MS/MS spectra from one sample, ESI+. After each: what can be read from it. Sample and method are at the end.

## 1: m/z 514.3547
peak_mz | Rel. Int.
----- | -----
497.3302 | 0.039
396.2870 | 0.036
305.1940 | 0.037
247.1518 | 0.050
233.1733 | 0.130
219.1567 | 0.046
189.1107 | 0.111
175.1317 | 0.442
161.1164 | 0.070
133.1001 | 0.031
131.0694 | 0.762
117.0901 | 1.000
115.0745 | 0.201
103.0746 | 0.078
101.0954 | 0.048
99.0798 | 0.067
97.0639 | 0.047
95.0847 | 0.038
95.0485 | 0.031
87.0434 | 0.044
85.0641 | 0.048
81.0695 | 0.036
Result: Ion C24H52NO10+, likely [M+NH4]+ of C24H48O10; structure open. Estimated probability 0.97. Retention 8.0 min.
Peak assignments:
- 85.0641 C5H9O+
- 87.0434 C4H7O2+
- 97.0639 C6H9O+
- 99.0798 C6H11O+
- 101.0954 C6H13O+
- 103.0746 C5H11O2+
- 115.0745 C6H11O2+
- 117.0901 C6H13O2+
- 131.0694 C6H11O3+
- 161.1164 C8H17O3+
- 175.1317 C9H19O3+
- 189.1107 C9H17O4+
- 219.1567 C11H23O4+
- 233.1733 C12H25O4+
- 247.1518 C12H23O5+
Chance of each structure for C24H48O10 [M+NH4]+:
- CC(O)COC(C)COC(C)COC(C)COC(C)COC(C)COC(C)COC(C)C(=O)O (in silico) 12%
- CC(O)COC(C)COC(C)COC(C)C(=O)OC(C)COC(C)COC(C)COC(C)CO 7%
- CC(O)COC(C)COC(C)COC(C)COC(C)COC(C)COC(C)COCCC(=O)O 5%
- none of these 76%

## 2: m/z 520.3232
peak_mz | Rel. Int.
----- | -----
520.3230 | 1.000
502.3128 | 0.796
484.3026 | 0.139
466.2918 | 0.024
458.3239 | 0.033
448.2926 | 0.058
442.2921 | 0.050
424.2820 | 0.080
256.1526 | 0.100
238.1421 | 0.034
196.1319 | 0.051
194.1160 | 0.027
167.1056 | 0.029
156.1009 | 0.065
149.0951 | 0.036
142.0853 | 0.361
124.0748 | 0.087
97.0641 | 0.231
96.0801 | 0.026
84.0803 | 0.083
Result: The ion is C29H46NO7+. Estimated probability 0.93. Retention 8.1 min.
Peak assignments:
- 84.0803 C5H10N+
- 97.0641 C6H9O+
- 124.0748 C7H10NO+
- 142.0853 C7H12NO2+
- 149.0951 C10H13O+
- 156.1009 C8H14NO2+
- 196.1319 C11H18NO2+
- 238.1421 C13H20NO3+
- 256.1526 C13H22NO4+
- 424.2820 C27H38NO3+
- 442.2921 C27H40NO4+
- 458.3239 C28H44NO4+
- 484.3026 C29H42NO5+
- 502.3128 C29H44NO6+
- 520.3230 C29H46NO7+ precursor

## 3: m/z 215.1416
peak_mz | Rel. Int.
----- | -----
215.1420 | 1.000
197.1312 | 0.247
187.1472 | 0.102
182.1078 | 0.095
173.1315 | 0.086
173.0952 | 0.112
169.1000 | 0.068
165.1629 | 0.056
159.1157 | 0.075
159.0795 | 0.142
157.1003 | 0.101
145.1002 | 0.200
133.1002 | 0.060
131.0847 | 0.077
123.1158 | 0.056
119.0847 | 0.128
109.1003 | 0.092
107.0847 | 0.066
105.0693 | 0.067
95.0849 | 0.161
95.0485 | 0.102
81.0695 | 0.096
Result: The ion is C15H19O+. Class: Prenol lipids. Estimated probability 1.00. Retention 8.1 min.
Peak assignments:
- 81.0695 C6H9+
- 95.0485 C6H7O+
- 95.0849 C7H11+
- 105.0693 C8H9+
- 107.0847 C8H11+
- 109.1003 C8H13+
- 119.0847 C9H11+
- 123.1158 C9H15+
- 131.0847 C10H11+
- 133.1002 C10H13+
- 145.1002 C11H13+
- 157.1003 C12H13+
- 159.0795 C11H11O+
- 159.1157 C12H15+
- 169.1000 C13H13+
- 173.0952 C12H13O+
- 173.1315 C13H17+
- 182.1078 C14H14+•
- 187.1472 C14H19+
- 197.1312 C15H17+
- 215.1420 C15H19O+ precursor

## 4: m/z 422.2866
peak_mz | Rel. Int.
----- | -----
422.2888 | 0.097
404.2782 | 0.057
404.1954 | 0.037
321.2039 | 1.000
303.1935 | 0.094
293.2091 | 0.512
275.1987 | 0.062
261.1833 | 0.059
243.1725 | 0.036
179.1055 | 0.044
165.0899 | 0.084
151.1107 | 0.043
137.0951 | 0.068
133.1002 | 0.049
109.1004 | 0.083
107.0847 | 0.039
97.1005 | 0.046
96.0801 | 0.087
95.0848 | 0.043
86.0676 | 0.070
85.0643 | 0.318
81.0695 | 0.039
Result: The ion is C24H40NO5+. Estimated probability 0.96. Retention 8.1 min.
Peak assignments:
- 85.0643 C5H9O+
- 95.0848 C7H11+
- 96.0801 C6H10N+
- 97.1005 C7H13+
- 109.1004 C8H13+
- 133.1002 C10H13+
- 137.0951 C9H13O+
- 151.1107 C10H15O+
- 165.0899 C10H13O2+
- 179.1055 C11H15O2+
- 261.1833 C17H25O2+
- 275.1987 C18H27O2+
- 293.2091 C18H29O3+
- 303.1935 C19H27O3+
- 321.2039 C19H29O4+
- 422.2888 C24H40NO5+ precursor

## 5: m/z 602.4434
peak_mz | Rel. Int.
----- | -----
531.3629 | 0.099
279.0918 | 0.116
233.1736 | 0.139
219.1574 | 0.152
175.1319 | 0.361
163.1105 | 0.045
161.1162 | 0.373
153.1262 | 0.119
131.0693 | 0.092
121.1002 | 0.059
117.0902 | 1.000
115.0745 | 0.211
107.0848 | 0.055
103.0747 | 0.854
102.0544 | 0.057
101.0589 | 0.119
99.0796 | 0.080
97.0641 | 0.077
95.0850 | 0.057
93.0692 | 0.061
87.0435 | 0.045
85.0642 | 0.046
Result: Ion C29H64NO11+, likely [M+NH4]+ of C29H60O11; structure open. Estimated probability 0.95. Retention 8.1 min.
Peak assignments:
- 85.0642 C5H9O+
- 87.0435 C4H7O2+
- 93.0692 C7H9+
- 95.0850 C7H11+
- 97.0641 C6H9O+
- 99.0796 C6H11O+
- 101.0589 C5H9O2+
- 103.0747 C5H11O2+
- 107.0848 C8H11+
- 115.0745 C6H11O2+
- 117.0902 C6H13O2+
- 121.1002 C9H13+
- 131.0693 C6H11O3+
- 153.1262 C10H17O+
- 161.1162 C8H17O3+
- 163.1105 C11H15O+
- 175.1319 C9H19O3+
- 219.1574 C11H23O4+
- 233.1736 C12H25O4+

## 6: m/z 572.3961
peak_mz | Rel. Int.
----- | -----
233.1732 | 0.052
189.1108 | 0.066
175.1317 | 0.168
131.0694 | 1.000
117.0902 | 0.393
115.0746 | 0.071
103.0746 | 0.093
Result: Ion C27H58NO11+, likely [M+NH4]+ of C27H54O11; structure open. Class: Organooxygen compounds. Estimated probability 0.99. Retention 8.1 min.
Peak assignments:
- 103.0746 C5H11O2+
- 115.0746 C6H11O2+
- 117.0902 C6H13O2+
- 131.0694 C6H11O3+
- 175.1317 C9H19O3+
- 189.1108 C9H17O4+
- 233.1732 C12H25O4+
Chance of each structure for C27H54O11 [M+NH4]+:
- CC(O)COC(C)COC(C)COC(C)COC(C)COC(C)COC(C)COC(C)COC(C)C(=O)O (in silico) 21%
- CC(O)COC(C)COC(C)COC(C)C(=O)OC(C)COC(C)COC(C)COC(C)COC(C)CO 6%
- CC(O)COC(C)COC(C)COC(C)COC(C)COC(C)COC(C)COC(C)COCCC(=O)O 4%
- none of these 69%

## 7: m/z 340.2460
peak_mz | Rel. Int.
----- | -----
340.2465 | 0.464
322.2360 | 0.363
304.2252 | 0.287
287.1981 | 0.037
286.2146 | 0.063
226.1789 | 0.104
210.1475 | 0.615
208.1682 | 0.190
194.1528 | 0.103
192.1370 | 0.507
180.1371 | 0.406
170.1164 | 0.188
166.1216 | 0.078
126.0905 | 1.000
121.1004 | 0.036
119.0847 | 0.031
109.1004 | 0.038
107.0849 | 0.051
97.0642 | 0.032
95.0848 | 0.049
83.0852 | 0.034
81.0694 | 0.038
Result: Ion C19H34NO4+, likely [M+H]+ of C19H33NO4; structure open. Estimated probability 0.94. Retention 8.1 min.
Peak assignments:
- 95.0848 C7H11+
- 107.0849 C8H11+
- 126.0905 C7H12NO+
- 166.1216 C10H16NO+
- 170.1164 C9H16NO2+
- 180.1371 C11H18NO+
- 192.1370 C12H18NO+
- 194.1528 C12H20NO+
- 208.1682 C13H22NO+
- 210.1475 C12H20NO2+
- 226.1789 C13H24NO2+
- 286.2146 C19H28NO+
- 304.2252 C19H30NO2+
- 322.2360 C19H32NO3+
- 340.2465 C19H34NO4+ precursor

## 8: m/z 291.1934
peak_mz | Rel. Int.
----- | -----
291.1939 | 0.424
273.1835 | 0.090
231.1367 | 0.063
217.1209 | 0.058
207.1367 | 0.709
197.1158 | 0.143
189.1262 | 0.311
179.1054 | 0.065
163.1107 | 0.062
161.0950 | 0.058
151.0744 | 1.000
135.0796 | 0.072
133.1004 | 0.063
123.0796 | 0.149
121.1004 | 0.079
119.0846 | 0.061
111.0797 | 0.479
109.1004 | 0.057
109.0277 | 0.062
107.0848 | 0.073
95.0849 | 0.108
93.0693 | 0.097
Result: The ion is C18H27O3+. Estimated probability 0.99. Retention 8.1 min.
Peak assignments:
- 93.0693 C7H9+
- 95.0849 C7H11+
- 107.0848 C8H11+
- 109.0277 C6H5O2+
- 109.1004 C8H13+
- 111.0797 C7H11O+
- 119.0846 C9H11+
- 121.1004 C9H13+
- 123.0796 C8H11O+
- 133.1004 C10H13+
- 135.0796 C9H11O+
- 151.0744 C9H11O2+
- 161.0950 C11H13O+
- 163.1107 C11H15O+
- 179.1054 C11H15O2+
- 189.1262 C13H17O+
- 197.1158 C11H17O3+
- 207.1367 C13H19O2+
- 217.1209 C14H17O2+
- 231.1367 C15H19O2+
- 273.1835 C18H25O2+
- 291.1939 C18H27O3+ precursor

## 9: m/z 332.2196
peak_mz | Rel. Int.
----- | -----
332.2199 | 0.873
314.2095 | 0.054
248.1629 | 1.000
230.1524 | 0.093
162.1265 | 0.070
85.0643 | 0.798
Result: The ion is C20H30NO3+. Estimated probability 1.00. Retention 8.2 min.
Peak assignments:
- 85.0643 C5H9O+
- 162.1265 C11H16N+
- 230.1524 C15H20NO+
- 248.1629 C15H22NO2+
- 314.2095 C20H28NO2+
- 332.2199 C20H30NO3+ precursor

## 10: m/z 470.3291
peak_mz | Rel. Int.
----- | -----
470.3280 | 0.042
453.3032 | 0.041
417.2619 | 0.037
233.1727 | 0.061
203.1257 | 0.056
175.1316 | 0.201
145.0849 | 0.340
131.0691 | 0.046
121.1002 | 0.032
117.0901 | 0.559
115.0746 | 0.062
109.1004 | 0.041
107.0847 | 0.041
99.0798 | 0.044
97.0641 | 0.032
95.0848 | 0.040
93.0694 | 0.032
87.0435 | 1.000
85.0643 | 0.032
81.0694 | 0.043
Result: Ion C22H48NO9+, likely [M+NH4]+ of C22H44O9; structure open. Estimated probability 0.94. Retention 8.2 min.
Peak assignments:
- 81.0694 C6H9+
- 87.0435 C4H7O2+
- 95.0848 C7H11+
- 99.0798 C6H11O+
- 107.0847 C8H11+
- 109.1004 C8H13+
- 115.0746 C6H11O2+
- 117.0901 C6H13O2+
- 131.0691 C6H11O3+
- 145.0849 C7H13O3+
- 175.1316 C9H19O3+
- 203.1257 C10H19O4+
- 233.1727 C12H25O4+
- 453.3032 C22H45O9+
- 470.3280 C22H48NO9+ precursor

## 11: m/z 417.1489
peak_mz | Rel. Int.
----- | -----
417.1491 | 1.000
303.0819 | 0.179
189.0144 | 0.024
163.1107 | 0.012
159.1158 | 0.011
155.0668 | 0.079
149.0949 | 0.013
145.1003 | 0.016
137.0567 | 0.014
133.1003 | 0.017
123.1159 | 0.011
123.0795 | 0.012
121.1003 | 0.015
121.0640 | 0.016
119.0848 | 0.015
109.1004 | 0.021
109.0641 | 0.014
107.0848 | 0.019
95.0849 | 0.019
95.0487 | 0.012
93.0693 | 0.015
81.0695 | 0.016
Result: Ion C20H26NaO8+, likely [M+Na]+ of C20H26O8; structure open. Estimated probability 0.96. Retention 8.2 min.
Peak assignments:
- 81.0695 C6H9+
- 93.0693 C7H9+
- 95.0487 C6H7O+
- 95.0849 C7H11+
- 107.0848 C8H11+
- 109.0641 C7H9O+
- 109.1004 C8H13+
- 119.0848 C9H11+
- 121.0640 C8H9O+
- 121.1003 C9H13+
- 123.0795 C8H11O+
- 123.1159 C9H15+
- 133.1003 C10H13+
- 137.0567 C6H10NaO2+
- 145.1003 C11H13+
- 149.0949 C10H13O+
- 155.0668 C6H12NaO3+
- 159.1158 C12H15+
- 163.1107 C11H15O+
- 189.0144 C8H6NaO4+
- 303.0819 C14H16NaO6+
- 417.1491 C20H26NaO8+ precursor
Chance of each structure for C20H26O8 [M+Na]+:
- 6-[2-(5-carboxypentoxycarbonyl)benzoyl]oxyhexanoic acid, O=C(O)CCCCCOC(=O)c1ccccc1C(=O)OCCCCCC(=O)O 14%
- none of these 86%

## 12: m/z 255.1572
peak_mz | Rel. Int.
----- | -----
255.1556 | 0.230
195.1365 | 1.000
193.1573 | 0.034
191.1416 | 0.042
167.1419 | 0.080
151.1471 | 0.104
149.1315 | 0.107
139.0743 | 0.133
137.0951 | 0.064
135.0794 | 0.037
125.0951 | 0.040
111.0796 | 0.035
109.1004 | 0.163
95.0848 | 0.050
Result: The ion is C14H23O4+. Estimated probability 0.99. Retention 8.2 min.
Peak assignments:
- 95.0848 C7H11+
- 109.1004 C8H13+
- 137.0951 C9H13O+
- 139.0743 C8H11O2+
- 149.1315 C11H17+
- 151.1471 C11H19+
- 167.1419 C11H19O+
- 191.1416 C13H19O+
- 195.1365 C12H19O2+
- 255.1556 C14H23O4+ precursor

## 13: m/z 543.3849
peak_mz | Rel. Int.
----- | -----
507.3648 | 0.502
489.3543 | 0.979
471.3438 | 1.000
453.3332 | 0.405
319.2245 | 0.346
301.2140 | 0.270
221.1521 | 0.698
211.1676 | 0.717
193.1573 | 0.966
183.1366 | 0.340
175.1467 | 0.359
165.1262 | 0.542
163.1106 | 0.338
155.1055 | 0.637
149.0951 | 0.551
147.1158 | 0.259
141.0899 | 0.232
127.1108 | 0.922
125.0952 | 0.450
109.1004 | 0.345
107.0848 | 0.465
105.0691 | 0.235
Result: Ion C30H55O8+, likely [M+H]+ of C30H54O8; structure open. Class: Prenol lipids. Estimated probability 0.93. Retention 8.2 min.
Peak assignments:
- 105.0691 C8H9+
- 107.0848 C8H11+
- 109.1004 C8H13+
- 125.0952 C8H13O+
- 127.1108 C8H15O+
- 141.0899 C8H13O2+
- 147.1158 C11H15+
- 149.0951 C10H13O+
- 155.1055 C9H15O2+
- 163.1106 C11H15O+
- 165.1262 C11H17O+
- 175.1467 C13H19+
- 183.1366 C11H19O2+
- 193.1573 C13H21O+
- 211.1676 C13H23O2+
- 221.1521 C14H21O2+
- 453.3332 C30H45O3+
- 471.3438 C30H47O4+
- 489.3543 C30H49O5+
- 507.3648 C30H51O6+

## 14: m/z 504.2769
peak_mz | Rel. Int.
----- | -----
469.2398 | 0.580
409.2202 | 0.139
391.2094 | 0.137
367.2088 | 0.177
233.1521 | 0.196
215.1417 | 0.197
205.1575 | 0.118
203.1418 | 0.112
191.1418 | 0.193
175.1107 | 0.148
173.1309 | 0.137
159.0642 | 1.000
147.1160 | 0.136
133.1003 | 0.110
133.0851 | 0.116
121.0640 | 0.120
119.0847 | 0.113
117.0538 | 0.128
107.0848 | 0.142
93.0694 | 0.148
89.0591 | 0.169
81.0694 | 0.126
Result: Ion C24H42NO10+, likely [M+NH4]+ of C24H38O10; structure open. Estimated probability 0.99. Retention 8.3 min.
Peak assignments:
- 81.0694 C6H9+
- 89.0591 C4H9O2+
- 93.0694 C7H9+
- 107.0848 C8H11+
- 117.0538 C5H9O3+
- 119.0847 C9H11+
- 121.0640 C8H9O+
- 133.0851 C6H13O3+
- 133.1003 C10H13+
- 147.1160 C11H15+
- 159.0642 C7H11O4+
- 173.1309 C13H17+
- 175.1107 C12H15O+
- 191.1418 C13H19O+
- 203.1418 C14H19O+
- 205.1575 C14H21O+
- 215.1417 C15H19O+
- 233.1521 C15H21O2+
- 367.2088 C20H31O6+
- 391.2094 C22H31O6+
- 409.2202 C22H33O7+
- 469.2398 C24H37O9+

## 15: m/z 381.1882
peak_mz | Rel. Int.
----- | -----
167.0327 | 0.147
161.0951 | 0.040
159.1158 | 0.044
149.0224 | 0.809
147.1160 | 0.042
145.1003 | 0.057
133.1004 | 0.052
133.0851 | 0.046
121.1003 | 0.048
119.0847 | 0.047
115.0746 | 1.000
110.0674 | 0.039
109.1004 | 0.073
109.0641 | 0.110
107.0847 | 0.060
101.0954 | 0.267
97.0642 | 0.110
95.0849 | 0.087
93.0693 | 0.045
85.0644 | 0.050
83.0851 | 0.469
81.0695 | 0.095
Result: Ion formula probably C20H29O7+. Estimated probability 0.65. Retention 8.3 min.
Peak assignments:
- 81.0695 C6H9+
- 83.0851 C6H11+
- 85.0644 C5H9O+
- 93.0693 C7H9+
- 95.0849 C7H11+
- 97.0642 C6H9O+
- 101.0954 C6H13O+
- 107.0847 C8H11+
- 109.0641 C7H9O+
- 109.1004 C8H13+
- 115.0746 C6H11O2+
- 119.0847 C9H11+
- 121.1003 C9H13+
- 133.0851 C6H13O3+
- 133.1004 C10H13+
- 145.1003 C11H13+
- 147.1160 C11H15+
- 149.0224 C8H5O3+
- 159.1158 C12H15+
- 167.0327 C8H7O4+

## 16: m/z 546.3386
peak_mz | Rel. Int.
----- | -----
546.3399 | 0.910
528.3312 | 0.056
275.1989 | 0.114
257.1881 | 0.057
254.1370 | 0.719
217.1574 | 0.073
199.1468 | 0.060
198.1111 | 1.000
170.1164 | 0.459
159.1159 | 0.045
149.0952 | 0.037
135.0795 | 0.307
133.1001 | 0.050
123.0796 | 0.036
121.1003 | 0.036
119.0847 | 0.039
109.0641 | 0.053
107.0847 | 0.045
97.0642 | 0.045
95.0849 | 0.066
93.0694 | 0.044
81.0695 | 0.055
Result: Precursor ion composition C31H48NO7+; no structure assigned. Retention 8.3 min.
Peak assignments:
- 81.0695 C6H9+
- 93.0694 C7H9+
- 95.0849 C7H11+
- 97.0642 C6H9O+
- 107.0847 C8H11+
- 109.0641 C7H9O+
- 133.1001 C10H13+
- 135.0795 C9H11O+
- 159.1159 C12H15+
- 170.1164 C9H16NO2+
- 198.1111 C10H16NO3+
- 199.1468 C15H19+
- 217.1574 C15H21O+
- 254.1370 C13H20NO4+
- 257.1881 C18H25O+
- 275.1989 C18H27O2+
- 546.3399 C31H48NO7+ precursor

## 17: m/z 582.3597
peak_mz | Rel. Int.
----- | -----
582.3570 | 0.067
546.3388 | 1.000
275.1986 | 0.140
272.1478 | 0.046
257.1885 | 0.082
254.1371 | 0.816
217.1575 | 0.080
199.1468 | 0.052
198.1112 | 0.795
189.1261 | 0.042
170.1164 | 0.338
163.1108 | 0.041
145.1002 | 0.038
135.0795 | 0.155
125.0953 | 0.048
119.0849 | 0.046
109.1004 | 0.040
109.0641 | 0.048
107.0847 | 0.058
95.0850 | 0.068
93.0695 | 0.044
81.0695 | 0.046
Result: The ion is C31H52NO9+. Estimated probability 0.93. Retention 8.3 min.
Peak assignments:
- 81.0695 C6H9+
- 93.0695 C7H9+
- 95.0850 C7H11+
- 107.0847 C8H11+
- 109.0641 C7H9O+
- 109.1004 C8H13+
- 119.0849 C9H11+
- 125.0953 C8H13O+
- 135.0795 C9H11O+
- 163.1108 C11H15O+
- 170.1164 C9H16NO2+
- 189.1261 C13H17O+
- 198.1112 C10H16NO3+
- 199.1468 C15H19+
- 217.1575 C15H21O+
- 254.1371 C13H20NO4+
- 257.1885 C18H25O+
- 272.1478 C13H22NO5+
- 275.1986 C18H27O2+
- 546.3388 C31H48NO7+
- 582.3570 C31H52NO9+ precursor

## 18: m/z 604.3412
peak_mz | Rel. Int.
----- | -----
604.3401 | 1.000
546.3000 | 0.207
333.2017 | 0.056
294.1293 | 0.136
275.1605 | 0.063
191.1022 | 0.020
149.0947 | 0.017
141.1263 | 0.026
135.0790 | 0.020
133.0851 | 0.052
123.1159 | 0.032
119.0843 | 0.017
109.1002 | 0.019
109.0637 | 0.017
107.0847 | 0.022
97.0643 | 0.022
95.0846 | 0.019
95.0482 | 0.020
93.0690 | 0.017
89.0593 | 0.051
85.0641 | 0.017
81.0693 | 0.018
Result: The ion is C31H51NNaO9+. This ion alone may not settle the call. Estimated probability 0.91. Retention 8.3 min.
Peak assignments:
- 81.0693 C6H9+
- 85.0641 C5H9O+
- 93.0690 C7H9+
- 95.0482 C6H7O+
- 95.0846 C7H11+
- 97.0643 C6H9O+
- 107.0847 C8H11+
- 109.0637 C7H9O+
- 109.1002 C8H13+
- 119.0843 C9H11+
- 123.1159 C9H15+
- 135.0790 C9H11O+
- 141.1263 C9H17O+
- 149.0947 C10H13O+
- 191.1022 C10H16NaO2+
- 275.1605 C15H24NaO3+
- 294.1293 C13H21NNaO5+
- 333.2017 C18H30NaO4+
- 546.3000 C28H45NNaO8+
- 604.3401 C31H51NNaO9+ precursor

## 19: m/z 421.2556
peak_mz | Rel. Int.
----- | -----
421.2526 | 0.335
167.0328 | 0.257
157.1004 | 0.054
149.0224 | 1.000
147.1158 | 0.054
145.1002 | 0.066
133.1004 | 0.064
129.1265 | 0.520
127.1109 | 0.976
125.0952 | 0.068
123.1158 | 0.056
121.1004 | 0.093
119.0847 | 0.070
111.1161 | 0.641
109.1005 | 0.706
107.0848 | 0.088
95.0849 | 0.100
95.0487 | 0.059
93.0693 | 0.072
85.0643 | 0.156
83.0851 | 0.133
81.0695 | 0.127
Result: The ion is C24H37O6+. Estimated probability 0.94. Retention 8.3 min.
Peak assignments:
- 81.0695 C6H9+
- 83.0851 C6H11+
- 85.0643 C5H9O+
- 93.0693 C7H9+
- 95.0487 C6H7O+
- 95.0849 C7H11+
- 107.0848 C8H11+
- 109.1005 C8H13+
- 111.1161 C8H15+
- 119.0847 C9H11+
- 121.1004 C9H13+
- 123.1158 C9H15+
- 125.0952 C8H13O+
- 127.1109 C8H15O+
- 129.1265 C8H17O+
- 133.1004 C10H13+
- 145.1002 C11H13+
- 147.1158 C11H15+
- 149.0224 C8H5O3+
- 157.1004 C12H13+
- 167.0328 C8H7O4+
- 421.2526 C24H37O6+ precursor

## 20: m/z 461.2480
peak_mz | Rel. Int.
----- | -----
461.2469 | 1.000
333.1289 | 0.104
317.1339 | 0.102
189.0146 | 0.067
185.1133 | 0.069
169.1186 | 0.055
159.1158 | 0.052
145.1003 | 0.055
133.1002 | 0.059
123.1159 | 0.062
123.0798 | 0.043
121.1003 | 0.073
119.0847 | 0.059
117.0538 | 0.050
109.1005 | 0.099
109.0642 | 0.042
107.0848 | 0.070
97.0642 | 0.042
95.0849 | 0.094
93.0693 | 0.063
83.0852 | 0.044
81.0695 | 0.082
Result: Ion C24H38NaO7+, likely [M+Na]+ of C24H38O7; structure open. Estimated probability 0.97. Retention 8.3 min.
Peak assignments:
- 81.0695 C6H9+
- 83.0852 C6H11+
- 93.0693 C7H9+
- 95.0849 C7H11+
- 97.0642 C6H9O+
- 107.0848 C8H11+
- 109.0642 C7H9O+
- 109.1005 C8H13+
- 117.0538 C5H9O3+
- 119.0847 C9H11+
- 121.1003 C9H13+
- 123.0798 C8H11O+
- 123.1159 C9H15+
- 133.1002 C10H13+
- 145.1003 C11H13+
- 159.1158 C12H15+
- 169.1186 C8H18NaO2+
- 185.1133 C8H18NaO3+
- 189.0146 C8H6NaO4+
- 317.1339 C16H22NaO5+
- 333.1289 C16H22NaO6+
- 461.2469 C24H38NaO7+ precursor

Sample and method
Source given for the study: environmental samples
MS platform: Q Exactive
Preparation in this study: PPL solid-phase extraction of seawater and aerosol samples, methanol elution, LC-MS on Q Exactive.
Sample: time: bloom 2B; extract: PPL solid-phase extraction, methanol elution
Study: IIN - MART2018 Sea Spray Aerosol
Keywords: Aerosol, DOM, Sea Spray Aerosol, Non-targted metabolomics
